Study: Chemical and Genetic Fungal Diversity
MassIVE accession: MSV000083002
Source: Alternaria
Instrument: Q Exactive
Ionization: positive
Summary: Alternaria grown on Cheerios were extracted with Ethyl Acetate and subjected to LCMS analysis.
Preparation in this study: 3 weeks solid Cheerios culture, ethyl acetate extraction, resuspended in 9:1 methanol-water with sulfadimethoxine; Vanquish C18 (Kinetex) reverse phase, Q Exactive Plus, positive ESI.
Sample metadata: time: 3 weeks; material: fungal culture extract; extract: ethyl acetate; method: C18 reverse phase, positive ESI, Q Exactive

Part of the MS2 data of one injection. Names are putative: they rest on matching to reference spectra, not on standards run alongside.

{"spectrum": "F1", "retention_time_s": 190, "charge": "1+", "precursor": 412.1414, "moz": [292.1257,291.1222,273.1118,245.1171,205.0492,195.0285,193.0493,182.1174,169.0493,167.0336,151.0388,141.0908,123.0802,123.0439,122.0268,95.0854,81.0698,81.0334], "intensity": [11,100,21,6,11,27,36,7,20,19,10,12,70,15,14,50,23,7], "label": ["","C16H19O5+ (C3H7NO2S lost)","C16H17O4+ (C3H9NO3S lost)","C15H17O3+ (C4H9NO4S lost)","C11H9O4+","C9H7O5+","C10H9O4+","C10H16NO2+","C8H9O4+","C8H7O4+","C8H7O3+","C8H13O2+","C8H11O+","C7H7O2+","C3H8NO2S+","C7H11+","C6H9+","C5H5O+"]}
Annotation: C19H26NO7S+; most likely C19H25NO7S as [M+H]+. No structure assigned. Likely class: Macrolides and analogues.
Candidates for C19H25NO7S [M+H]+, with the chance of each: CC1CCCC(SCC(N)C(=O)O)CC(=O)c2c(O)cc(O)cc2CC(=O)O1 (in silico), p=22%; something else, p=78%

{"spectrum": "F2", "retention_time_s": 192, "charge": "1+", "precursor": 219.1223, "moz": [202.0858,201.1115,201.0538,191.0699,187.0962,183.1015,169.0856,165.0908,163.0750,155.1063,151.0751,141.0907,123.0802,113.0595,105.0697,99.0439,95.0854,81.0697], "intensity": [13,8,10,92,30,15,10,19,12,100,87,70,64,14,10,11,70,8], "label": ["","C10H17O4+ (H2O lost)","","","C9H15O4+ (CH4O lost)","C10H15O3+ (2 H2O lost)","C9H13O3+ (CH6O2 lost)","C10H13O2+ (3 H2O lost)","","C9H15O2+ (CH2O2 + H2O lost)","C9H11O2+ (CH8O3 lost)","C8H13O2+ (C2H6O3 lost)","C8H11O+ (C2H8O4 lost)","C6H9O2+ (C4H10O3 lost)","C8H9+ (C2H10O5 lost)","C5H7O2+ (C5H12O3 lost)","C7H11+ (C3H8O5 lost)","C6H9+ (C4H10O5 lost)"]}
Annotation: C10H19O5+; most likely C10H18O5 as [M+H]+. No structure assigned.

{"spectrum": "F3", "retention_time_s": 193, "charge": "1+", "precursor": 403.1492, "moz": [403.1486,291.1220,273.1113,205.0490,196.0318,195.0284,193.0493,189.0544,168.0370,167.0335,123.0801,113.0343,99.0803,97.1010,95.0853,95.0238,81.0697,55.0545], "intensity": [100,6,3,2,4,74,3,2,3,59,4,37,7,10,6,3,12,10], "label": ["precursor","C16H19O5+ (C4H4N2O2 lost)","C16H17O4+ (C4H6N2O3 lost)","","","C9H7O5+","C10H9O4+","","","C8H7O4+","C8H11O+","C4H5N2O2+","C6H11O+","C7H13+","C7H11+","C4H3N2O+","C6H9+","C4H7+"]}
Annotation: C20H23N2O7+; most likely C20H22N2O7 as [M+H]+. No structure assigned.

{"spectrum": "F4", "retention_time_s": 193, "charge": "1+", "precursor": 429.1203, "moz": [291.1220,273.1116,205.0490,195.0284,193.0492,189.0543,177.0542,169.0491,167.0335,151.0386,141.0907,123.0801,123.0438,95.0853,81.0697,81.0334,67.0542,55.0544], "intensity": [100,27,21,52,58,9,13,34,83,17,16,98,31,92,41,19,10,9], "label": ["C16H19O5+ (C3H6O4S lost)","C16H17O4+ (C3H8O5S lost)","C11H9O4+","C9H7O5+","C10H9O4+","C11H9O3+","C10H9O3+","C8H9O4+","C8H7O4+","C8H7O3+","C8H13O2+","C8H11O+","C7H7O2+","C7H11+","C6H9+","","",""]}
Annotation: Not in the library, but it fragments like Sumalarin C (CC1CCCC(SCC(O)C(=O)O)CC(=O)c2c(O)cc(O)cc2CC(=O)O1) offset by +15.9949 = +O. Formula C19H24O9S, [M+H]+. The formula is firmer than the structure.

{"spectrum": "F5", "retention_time_s": 193, "charge": "1+", "precursor": 451.1023, "moz": [451.1022,364.0894,363.0863,354.1298,314.1073,313.1038,160.9876], "intensity": [2,3,32,1,10,100,1], "label": ["precursor","","C16H20NaO6S+ (C3H4O3 lost)","","","C16H18NaO5+ (C3H6O4S lost)",""]}
Annotation: C19H24NaO9S+; most likely C19H24O9S as [M+Na]+. No structure assigned. Likely class: Macrolides and analogues. This ion alone may not settle the call.

{"spectrum": "F6", "retention_time_s": 194, "charge": "1+", "precursor": 383.1147, "moz": [383.1149,365.1046,291.1221,273.1118,233.0837,215.0731,205.0491,195.0285,193.0492,169.0490,167.0335,123.0802,123.0439,95.0853,93.0697,81.0697,79.0541,67.0542], "intensity": [53,11,52,20,11,95,10,22,26,14,26,100,13,67,9,23,10,10], "label": ["precursor","C18H21O6S+ (H2O lost)","C16H19O5+ (C2H4O2S lost)","C16H17O4+ (C2H6O3S lost)","C10H17O4S+ (C8H6O3 lost)","C10H15O3S+ (C8H8O4 lost)","C11H9O4+ (C7H14O3S lost)","C9H7O5+ (C9H16O2S lost)","C10H9O4+ (C8H14O3S lost)","C8H9O4+","C8H7O4+","C8H11O+","C7H7O2+","C7H11+","C7H9+","C6H9+","C6H7+","C5H7+"]}
Annotation: C18H23O7S+; most likely C18H22O7S as [M+H]+. No structure assigned.
Candidates for C18H22O7S [M+H]+, with the chance of each: CC1CCCC(SCC(=O)O)CC(=O)c2c(O)cc(O)cc2CC(=O)O1 (in silico), p=20%; something else, p=80%

{"spectrum": "F7", "retention_time_s": 196, "charge": "1+", "precursor": 227.0911, "moz": [227.0900,210.0837,209.1137,209.0803,181.0855,177.0541,167.1064,167.0699,153.0906,150.0908,149.0594,139.0750,139.0387,125.0958,125.0594,121.0645,111.0802,93.0697], "intensity": [25,6,3,100,7,2,2,33,25,3,19,16,4,13,3,6,4,12], "label": ["precursor","","","C11H13O4+ (H2O lost)","C10H13O3+ (CH2O2 lost)","","","C9H11O3+ (C2H4O2 lost)","C9H13O2+ (C2H2O3 lost)","","C9H9O2+ (C2H6O3 lost)","C8H11O2+ (C3H4O3 lost)","C7H7O3+ (C4H8O2 lost)","C8H13O+ (C3H2O4 lost)","C7H9O2+ (C4H6O3 lost)","C8H9O+ (C3H6O4 lost)","C7H11O+ (C4H4O4 lost)","C7H9+ (C4H6O5 lost)"]}
Annotation: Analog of 3-(4-methoxy-6-oxopyran-2-yl)butanoic acid (COc1cc(C(C)CC(=O)O)oc(=O)c1); mass difference +14.0157, +CH2. Likely C11H14O5, observed as [M+H]+. Treat the relationship as a lead only.

{"spectrum": "F8", "retention_time_s": 197, "charge": "1+", "precursor": 470.1469, "moz": [407.0732,323.0936,291.1221,273.1116,195.0285,193.0493,173.0627,169.0491,167.0335,162.0217,141.0907,130.0497,123.0802,123.0439,113.0417,95.0854,88.0391,81.0697], "intensity": [16,19,82,25,49,50,26,26,56,23,21,25,100,20,33,72,20,35], "label": ["","C16H19O5S+ (C5H9NO4 lost)","C16H19O5+ (C5H9NO4S lost)","C16H17O4+ (C5H11NO5S lost)","C9H7O5+","C10H9O4+","C8H13O2S+","C8H9O4+","C8H7O4+","C5H8NO3S+","C8H13O2+","C5H8NO3+","C8H11O+","C7H7O2+","C6H9S+","C7H11+","C3H6NO2+","C6H9+"]}
Annotation: C21H28NO9S+; most likely C21H27NO9S as [M+H]+. No structure assigned. Likely class: Carboxylic acids and derivatives.
Candidates for C21H27NO9S [M+H]+, with the chance of each: CC(=O)NC(CS(=O)C1CCCC(C)OC(=O)Cc2cc(O)cc(O)c2C(=O)C1)C(=O)O (in silico), p=21%; something else, p=79%

{"spectrum": "F9", "retention_time_s": 198, "charge": "1+", "precursor": 416.1693, "moz": [416.1692,399.1617,398.1586,284.0911,267.1416,266.1381,249.1310,248.1275,230.1170,222.1483,220.1327,206.1172,204.1379,202.1223,195.0284,167.0334,127.0499,123.0438], "intensity": [50,8,51,6,9,100,6,65,15,12,8,7,26,6,12,11,10,5], "label": ["precursor","","C22H24NO6+ (H2O lost)","C16H14NO4+ (C6H12O3 lost)","","C14H20NO4+ (C8H6O3 lost)","","C14H18NO3+ (C8H8O4 lost)","C14H16NO2+ (C8H10O5 lost)","C13H20NO2+ (C9H6O5 lost)","C13H18NO2+ (C9H8O5 lost)","C12H16NO2+","C13H18NO+","C13H16NO+","C9H7O5+","C8H7O4+","","C7H7O2+"]}
Annotation: C22H26NO7+; most likely C22H25NO7 as [M+H]+. No structure assigned.

{"spectrum": "F10", "retention_time_s": 199, "charge": "1+", "precursor": 399.1098, "moz": [339.0268,292.1255,291.1220,273.1114,205.0491,195.0285,193.0491,177.0543,169.0491,167.0335,151.0386,141.0907,123.0802,123.0439,95.0853,81.0697,81.0333,67.0542], "intensity": [14,12,94,30,19,43,52,9,32,48,15,17,100,25,89,34,17,10], "label": ["","","C16H19O5+ (C2H4O3S lost)","C16H17O4+ (C2H6O4S lost)","C11H9O4+ (C7H14O4S lost)","C9H7O5+","C10H9O4+","C10H9O3+","C8H9O4+","C8H7O4+","C8H7O3+","C8H13O2+","C8H11O+","C7H7O2+","C7H11+","C6H9+","C5H5O+","C5H7+"]}
Annotation: C18H23O8S+; most likely C18H22O8S as [M+H]+. No structure assigned. Likely class: Macrolides and analogues.
Candidates for C18H22O8S [M+H]+, with the chance of each: CC1CCCC(S(=O)CC(=O)O)CC(=O)c2c(O)cc(O)cc2CC(=O)O1 (in silico), p=11%; CC1CCCC(SC(O)C(=O)O)CC(=O)c2c(O)cc(O)cc2CC(=O)O1 (in silico), p=4%; something else, p=85%

{"spectrum": "F11", "retention_time_s": 207, "charge": "1+", "precursor": 617.2568, "moz": [309.1324,291.1222,273.1110,216.1230,195.0284,193.0492,169.0491,167.0335,159.1013,151.0386,141.0908,123.0801,123.0438,100.0837,99.0803,97.1010,95.0854,81.0697], "intensity": [16,12,4,3,28,16,31,15,12,6,12,11,20,3,100,3,8,35], "label": ["C16H21O6+","C16H19O5+","","","C9H7O5+","C10H9O4+","C8H9O4+","C8H7O4+","C8H15O3+","C8H7O3+","C8H13O2+","C8H11O+","C7H7O2+","","C6H11O+","","C7H11+","C6H9+"]}
Annotation: Ion formula C32H41O12+; adduct and structure open.
Candidates for C16H20O6 [2M+H]+, with the chance of each: 11-Hydroxycurvularin, CC1CCCC(O)CC(=O)c2c(O)cc(O)cc2CC(=O)O1, p=30%; CC1CCCC(O)CC(=O)Cc2cc(O)cc(O)c2C(=O)O1, p=5%; something else, p=65%

{"spectrum": "F12", "retention_time_s": 209, "charge": "1+", "precursor": 417.1647, "moz": [417.1643,291.1223,273.1112,216.1227,196.0319,195.0285,167.0335,127.0499,123.1166,123.0803,109.0395,99.0803,97.1010,95.0854,86.0963,81.0698,81.0446,55.0545], "intensity": [100,6,4,15,5,87,77,50,7,6,6,9,11,8,6,19,9,14], "label": ["precursor","C16H19O5+ (C5H6N2O2 lost)","C16H17O4+ (C5H8N2O3 lost)","C10H18NO4+","","C9H7O5+","C8H7O4+","C5H7N2O2+","C9H15+","C8H11O+","C5H5N2O+","C6H11O+","C7H13+","C7H11+","C5H12N+","C6H9+","C4H5N2+","C4H7+"]}
Annotation: C21H25N2O7+; most likely C21H24N2O7 as [M+H]+. No structure assigned.

{"spectrum": "F13", "retention_time_s": 210, "charge": "1+", "precursor": 336.1433, "moz": [336.1445,291.1222,273.1115,205.0490,195.0285,193.0492,169.0491,168.1015,167.0334,151.0387,141.0907,126.0911,124.0835,123.0802,123.0438,98.0962,95.0853,81.0697], "intensity": [14,11,15,5,4,11,19,32,4,4,4,76,4,100,18,7,31,25], "label": ["precursor","C16H19O5+ (CH3NO lost)","C16H17O4+ (CH5NO2 lost)","C11H9O4+ (C6H13NO2 lost)","C9H7O5+ (C8H15NO lost)","C10H9O4+ (C7H13NO2 lost)","C8H9O4+ (C9H13NO2 lost)","C9H14NO2+ (C8H8O4 lost)","","C8H7O3+ (C9H15NO3 lost)","C8H13O2+ (C9H9NO4 lost)","C7H12NO+","","C8H11O+","C7H7O2+","C6H12N+","C7H11+","C6H9+"]}
Annotation: C17H22NO6+; most likely C17H21NO6 as [M+H]+. No structure assigned.
Candidates for C17H21NO6 [M+H]+, with the chance of each: CC1CCCC(NC=O)CC(=O)c2c(O)cc(O)cc2CC(=O)O1 (in silico), p=22%; something else, p=78%

{"spectrum": "F14", "retention_time_s": 212, "charge": "1+", "precursor": 358.1252, "moz": [358.1251,314.1364,314.1061,313.1039,269.1142,250.1538,216.1227,208.0943,202.1069,191.0313,190.0831,159.0650,143.0938,123.1165,115.0388,86.0963,84.0806,81.0698], "intensity": [100,3,2,27,1,2,2,1,2,1,1,1,3,2,1,1,1,1], "label": ["precursor","C16H21NNaO4+ (CO2 lost)","","C16H18NaO5+ (CH3NO lost)","C15H18NaO3+ (C2H3NO3 lost)","","C10H18NO4+ (C7H3NaO2 lost)","","C9H16NO4+ (C8H5NaO2 lost)","C8H8NaO4+ (C9H13NO2 lost)","","C7H11O4+ (C10H10NNaO2 lost)","","C9H15+","","","",""]}
Annotation: C17H21NNaO6+; most likely C17H21NO6 as [M+Na]+. No structure assigned.

{"spectrum": "F15", "retention_time_s": 212, "charge": "1+", "precursor": 353.1703, "moz": [337.1462,336.1435,313.1037,291.1221,289.1052,273.1116,205.0490,193.0489,169.0491,168.1016,151.0387,141.0908,126.0911,123.0801,123.0437,95.0853,81.0697,72.0807], "intensity": [10,66,41,29,19,25,7,11,21,47,6,6,61,100,14,23,22,7], "label": ["","C17H22NO6+ (NH3 lost)","","C16H19O5+ (CH6N2O lost)","","C16H17O4+ (CH8N2O2 lost)","C11H9O4+ (C6H16N2O2 lost)","C10H9O4+ (C7H16N2O2 lost)","C8H9O4+ (C9H16N2O2 lost)","C9H14NO2+ (C8H11NO4 lost)","C8H7O3+","C8H13O2+","C7H12NO+","C8H11O+","C7H7O2+","C7H11+","C6H9+","C4H10N+"]}
Annotation: Ion formula C17H25N2O6+; adduct and structure open.

{"spectrum": "F16", "retention_time_s": 215, "charge": "1+", "precursor": 268.1538, "moz": [251.1273,225.1116,224.1034,223.0960,213.0542,209.1168,207.1010,192.0777,181.0855,179.1061,167.0699,165.0906,147.0801,141.0543,139.0751,139.0387,113.0595,111.0802], "intensity": [22,29,18,50,15,36,21,10,100,8,7,12,11,11,12,13,13,9], "label": ["C14H19O4+ (NH3 lost)","C12H17O4+ (C2H5N lost)","C12H16O4+•","C12H15O4+ (C2H7N lost)","","C12H17O3+ (C2H5NO lost)","C12H15O3+ (C2H7NO lost)","","C10H13O3+ (C4H9NO lost)","C11H15O2+ (C3H7NO2 lost)","C9H11O3+ (C5H11NO lost)","C10H13O2+ (C4H9NO2 lost)","C10H11O+ (C4H11NO3 lost)","C7H9O3+ (C7H13NO lost)","C8H11O2+ (C6H11NO2 lost)","C7H7O3+ (C7H15NO lost)","C6H9O2+ (C8H13NO2 lost)","C7H11O+ (C7H11NO3 lost)"]}
Annotation: C14H22NO4+; most likely C14H18O4 as [M+NH4]+. No structure assigned.

{"spectrum": "F17", "retention_time_s": 215, "charge": "1+", "precursor": 387.1545, "moz": [387.1538,291.1220,275.1609,273.1121,196.0318,195.0284,193.0490,189.0540,168.0367,167.0335,123.0801,123.0437,99.0802,97.1010,97.0395,95.0853,81.0697,55.0545], "intensity": [85,8,5,4,6,100,4,4,4,85,6,5,10,15,50,10,18,17], "label": ["precursor","C16H19O5+ (C4H4N2O lost)","","C16H17O4+ (C4H6N2O2 lost)","","C9H7O5+ (C11H16N2O lost)","C10H9O4+ (C10H14N2O2 lost)","","","C8H7O4+","C8H11O+","C7H7O2+","C6H11O+","C7H13+","C4H5N2O+","C7H11+","C6H9+","C4H7+"]}
Annotation: C20H23N2O6+; most likely C20H22N2O6 as [M+H]+. No structure assigned.

{"spectrum": "F18", "retention_time_s": 218, "charge": "1+", "precursor": 365.1223, "moz": [347.1118,330.1038,329.2091,329.1010,319.1535,319.1164,311.0906,301.1064,283.0957,273.1115,269.0801,261.0386,259.0958,255.1009,241.0846,233.0441,195.0285,123.0437], "intensity": [17,12,14,100,17,12,32,41,70,11,15,17,18,25,15,12,11,11], "label": ["C18H19O7+ (H2O lost)","","","C18H17O6+ (2 H2O lost)","","C17H19O6+ (CH2O2 lost)","C18H15O5+ (3 H2O lost)","C17H17O5+ (CH2O2 + H2O lost)","C17H15O4+ (CH6O4 lost)","C16H17O4+ (C2H4O4 lost)","C16H13O4+ (C2H8O4 lost)","C13H9O6+ (C5H12O2 lost)","C15H15O4+ (C3H6O4 lost)","C16H15O3+ (C2H6O5 lost)","C15H13O3+ (C3H8O5 lost)","C12H9O5+ (C6H12O3 lost)","C9H7O5+ (C9H14O3 lost)","C7H7O2+"]}
Annotation: Ion formula C18H21O8+; adduct and structure open.

{"spectrum": "F19", "retention_time_s": 219, "charge": "1+", "precursor": 179.1063, "moz": [179.1062,161.0956,161.0592,157.0216,152.1058,151.1114,149.0593,147.0801,137.0959,136.0880,133.1009,133.0645,120.0441,119.0853,119.0489,105.0697,91.0540,56.9650], "intensity": [100,4,8,3,3,9,3,13,6,2,3,4,9,13,4,4,5,3], "label": ["precursor","C11H13O+ (H2O lost)","","","","C10H15O+ (CO lost)","C9H9O2+ (C2H6 lost)","C10H11O+ (CH4O lost)","C9H13O+ (C2H2O lost)","C9H12O+•","C10H13+ (CH2O2 lost)","C9H9O+ (C2H6O lost)","","C9H11+ (C2H4O2 lost)","C8H7O+ (C3H8O lost)","C8H9+ (C3H6O2 lost)","C7H7+ (C4H8O2 lost)",""]}
Annotation: Ion formula C11H15O2+; adduct and structure open. May be an in-source fragment.

{"spectrum": "F20", "retention_time_s": 223, "charge": "1+", "precursor": 501.1384, "moz": [369.0959,352.0886,351.0853,327.0808,326.0775,325.1061,323.0904,309.0743,308.0670,205.0491,203.0701,193.0492,175.0385,147.0437,137.0595,123.0439,119.0489,115.0387], "intensity": [8,13,100,6,60,20,14,4,9,20,3,12,15,7,3,3,4,4], "label": ["C20H17O7+ (C5H8O4 lost)","","C20H15O6+ (C5H10O5 lost)","","C18H14O6+•","C19H17O5+ (C6H8O6 lost)","C19H15O5+ (C6H10O6 lost)","","","C11H9O4+","","C10H9O4+","C10H7O3+","C9H7O2+","","","",""]}
Annotation: Ion formula C25H25O11+; adduct and structure open.

{"spectrum": "F21", "retention_time_s": 225, "charge": "1+", "precursor": 428.1359, "moz": [273.1119,244.0714,243.0680,233.0442,215.0731,197.0627,195.0286,193.0492,171.0834,170.0526,169.0492,167.0335,144.9951,124.0472,123.0800,123.0438,95.0853,81.0697], "intensity": [5,4,58,5,20,15,7,4,19,6,100,8,7,4,6,96,7,5], "label": ["C16H17O4+ (C3H9NO4S lost)","","C11H15O4S+ (C8H11NO4 lost)","C12H9O5+ (C7H17NO3S lost)","C10H15O3S+","C10H13O2S+","C9H7O5+","","C9H15OS+","","C8H9O4+","C8H7O4+","C5H5O3S+","","C8H11O+","C7H7O2+","C7H11+","C6H9+"]}
Annotation: C19H26NO8S+; most likely C19H22O8S as [M+NH4]+. No structure assigned. Likely class: Macrolides and analogues.
Candidates for C19H22O8S [M+NH4]+, with the chance of each: Cyclothiocurvularin A, CC1CCCC2SCC(O)(C(=O)O)C2C(=O)c2c(O)cc(O)cc2CC(=O)O1, p=7%; CC1CCCC(SCC(=O)C(=O)O)CC(=O)c2c(O)cc(O)cc2CC(=O)O1 (in silico), p=3%; something else, p=90%

{"spectrum": "F22", "retention_time_s": 225, "charge": "1+", "precursor": 411.1099, "moz": [370.1611,244.0712,243.0680,215.0731,197.0627,171.0834,170.0526,169.0492,167.0337,163.0749,144.9951,126.9845,124.0471,123.0794,123.0437,101.0054,95.0853,81.0697], "intensity": [2,3,39,9,14,18,3,51,2,3,7,2,4,2,100,4,4,2], "label": ["","","C11H15O4S+ (C8H8O4 lost)","C10H15O3S+ (C9H8O5 lost)","C10H13O2S+","C9H15OS+","","C8H9O4+","","","C5H5O3S+","","","","C7H7O2+","C4H5OS+","C7H11+",""]}
Annotation: C19H23O8S+; most likely C19H22O8S as [M+H]+. No structure assigned.
Candidates for C19H22O8S [M+H]+, with the chance of each: Cyclothiocurvularin A, CC1CCCC2SCC(O)(C(=O)O)C2C(=O)c2c(O)cc(O)cc2CC(=O)O1, p=31%; something else, p=69%

{"spectrum": "F23", "retention_time_s": 229, "charge": "1+", "precursor": 511.1736, "moz": [331.0991,323.0939,291.1221,273.1116,240.1048,221.0596,198.0943,195.0285,193.0492,169.0489,167.0335,146.0267,123.0802,118.0319,95.0854,81.0697,76.0392,76.0214], "intensity": [17,25,100,24,15,21,15,29,34,19,22,100,70,48,45,20,28,21], "label": ["C18H19O4S+ (C5H12N2O5 lost)","C16H19O5S+ (C7H12N2O4 lost)","C16H19O5+","","C12H18NO2S+","","C10H16NOS+","C9H7O5+","C10H9O4+","C8H9O4+","C8H7O4+","C5H8NO2S+","C8H11O+","C4H8NOS+","C7H11+","C6H9+","C2H6NO2+","C2H6NS+"]}
Annotation: C23H31N2O9S+; most likely C23H30N2O9S as [M+H]+. No structure assigned.
Candidates for C23H30N2O9S [M+H]+, with the chance of each: CC(=O)NC(CSC1CCCC(C)OC(=O)Cc2cc(O)cc(O)c2C(=O)C1)C(=O)NCC(=O)O (in silico), p=22%; something else, p=78%

{"spectrum": "F24", "retention_time_s": 229, "charge": "1+", "precursor": 337.1276, "moz": [319.1533,319.1169,301.1065,291.1219,273.1115,255.1010,227.1060,205.0492,193.0493,169.0855,169.0492,151.0750,123.0801,123.0438,105.0697,95.0853,81.0697,74.0963], "intensity": [10,28,14,19,36,16,12,12,12,84,55,100,51,87,10,28,21,13], "label": ["","C17H19O6+ (H2O lost)","C17H17O5+ (2 H2O lost)","C16H19O5+ (CH2O2 lost)","C16H17O4+ (CH2O2 + H2O lost)","C16H15O3+ (CH6O4 lost)","C15H15O2+ (C2H6O5 lost)","C11H9O4+ (C6H12O3 lost)","C10H9O4+ (C7H12O3 lost)","C9H13O3+ (C8H8O4 lost)","C8H9O4+ (C9H12O3 lost)","C9H11O2+ (C8H10O5 lost)","C8H11O+","C7H7O2+","C8H9+","C7H11+","C6H9+",""]}
Annotation: C17H21O7+; most likely C17H20O7 as [M+H]+. No structure assigned.

{"spectrum": "F25", "retention_time_s": 231, "charge": "1+", "precursor": 413.1254, "moz": [413.1251,291.1220,273.1117,246.0870,245.0836,203.0731,195.0284,193.0491,169.0491,167.0335,124.0836,123.0801,123.0438,105.0003,99.0802,95.0853,81.0697,79.0541], "intensity": [5,9,6,8,100,16,13,9,43,23,5,99,56,11,19,47,38,10], "label": ["precursor","C16H19O5+ (C3H6O3S lost)","C16H17O4+ (C3H8O4S lost)","","C11H17O4S+ (C8H8O4 lost)","C9H15O3S+","C9H7O5+","C10H9O4+","C8H9O4+","C8H7O4+","","C8H11O+","C7H7O2+","C3H5O2S+","C6H11O+","C7H11+","C6H9+","C6H7+"]}
Annotation: C19H25O8S+; most likely C19H24O8S as [M+H]+. No structure assigned. Likely class: Macrolides and analogues.
Candidates for C19H24O8S [M+H]+, with the chance of each: Sumalarin C, CC1CCCC(SCC(O)C(=O)O)CC(=O)c2c(O)cc(O)cc2CC(=O)O1, p=24%; something else, p=76%

{"spectrum": "F26", "retention_time_s": 231, "charge": "1+", "precursor": 435.1072, "moz": [435.1070,391.1179,390.1023,389.1019,373.1067,314.1074,313.1037,291.1223,285.0758,269.1139,260.1273,195.0283,193.0493,192.0650,191.0312,167.0331,144.9925,123.0800], "intensity": [100,1,1,5,1,3,20,1,1,1,2,1,1,2,1,1,1,1], "label": ["precursor","C18H24NaO6S+ (CO2 lost)","","C18H22NaO6S+ (CH2O2 lost)","C18H22NaO5S+ (CH2O3 lost)","","C16H18NaO5+ (C3H6O3S lost)","","","C15H18NaO3+ (C4H6O5S lost)","","","","","","C8H7O4+","","C8H11O+"]}
Annotation: Formula C19H24O8S, ion [M+Na]+. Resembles Sumalarin C (CC1CCCC(SCC(O)C(=O)O)CC(=O)c2c(O)cc(O)cc2CC(=O)O1) but not peak for peak; possibly an isomer. Belongs to Phenylpropanoids and polyketides / Macrolides and analogues.

{"spectrum": "F27", "retention_time_s": 233, "charge": "1+", "precursor": 454.1520, "moz": [291.1220,273.1115,258.1152,205.0491,195.0284,193.0492,169.0491,167.0335,164.0372,146.0267,141.0907,130.0496,123.0801,123.0438,122.0268,118.0318,95.0853,81.0697], "intensity": [100,40,15,21,32,58,26,30,20,13,14,18,93,18,29,15,64,35], "label": ["C16H19O5+ (C5H9NO3S lost)","C16H17O4+ (C5H11NO4S lost)","C12H20NO3S+ (C9H8O5 lost)","C11H9O4+","C9H7O5+","C10H9O4+","C8H9O4+","C8H7O4+","C5H10NO3S+","C5H8NO2S+","C8H13O2+","C5H8NO3+","C8H11O+","C7H7O2+","C3H8NO2S+","C4H8NOS+","C7H11+","C6H9+"]}
Annotation: C21H28NO8S+; most likely C21H27NO8S as [M+H]+. No structure assigned. Likely class: Carboxylic acids and derivatives.
Candidates for C21H27NO8S [M+H]+, with the chance of each: CC(=O)NC(CSC1CCCC(C)OC(=O)Cc2cc(O)cc(O)c2C(=O)C1)C(=O)O (in silico), p=20%; something else, p=80%

{"spectrum": "F28", "retention_time_s": 233, "charge": "1+", "precursor": 476.1339, "moz": [476.1339,435.1084,434.1222,432.1434,388.1182,347.0913,314.1077,313.1039,291.1221,269.1141,193.0492,191.0310,186.0192,152.0315,151.0722,123.0801,95.0853,81.0698], "intensity": [100,1,1,1,2,7,3,35,3,2,1,2,11,2,1,2,2,1], "label": ["precursor","","C19H25NNaO7S+ (C2H2O lost)","C20H27NNaO6S+ (CO2 lost)","C18H23NNaO5S+ (C3H4O3 lost)","C16H20NaO5S+ (C5H7NO3 lost)","","C16H18NaO5+ (C5H9NO3S lost)","","C15H18NaO3+","","C8H8NaO4+","","C5H7NNaO3+","","C8H11O+","C7H11+","C6H9+"]}
Annotation: C21H27NNaO8S+; most likely C21H27NO8S as [M+Na]+. No structure assigned. Likely class: Carboxylic acids and derivatives.
Candidates for C21H27NO8S [M+Na]+, with the chance of each: CC(=O)NC(CSC1CCCC(C)OC(=O)Cc2cc(O)cc(O)c2C(=O)C1)C(=O)O (in silico), p=16%; something else, p=84%

{"spectrum": "F29", "retention_time_s": 235, "charge": "1+", "precursor": 297.1323, "moz": [279.1223,278.2471,261.1119,247.1322,235.1323,233.1164,217.1218,205.1217,205.0855,203.1061,191.1426,189.1270,181.0856,175.1112,159.1164,157.1008,139.0387,83.0490], "intensity": [22,14,11,10,100,21,41,11,12,14,10,12,12,12,15,9,70,15], "label": ["C15H19O5+ (H2O lost)","","C15H17O4+ (2 H2O lost)","","C14H19O3+ (CH2O3 lost)","C14H17O3+ (CH2O2 + H2O lost)","C14H17O2+ (CH4O4 lost)","C13H17O2+ (C2H4O4 lost)","C12H13O3+ (C3H8O3 lost)","C13H15O2+ (C2H6O4 lost)","C13H19O+ (C2H2O5 lost)","C13H17O+ (C2H4O5 lost)","C10H13O3+ (C5H8O3 lost)","C12H15O+ (C3H6O5 lost)","C12H15+ (C3H6O6 lost)","C12H13+ (C3H8O6 lost)","C7H7O3+ (C8H14O3 lost)","C5H7O+"]}
Annotation: C15H21O6+; most likely C15H20O6 as [M+H]+. No structure assigned.
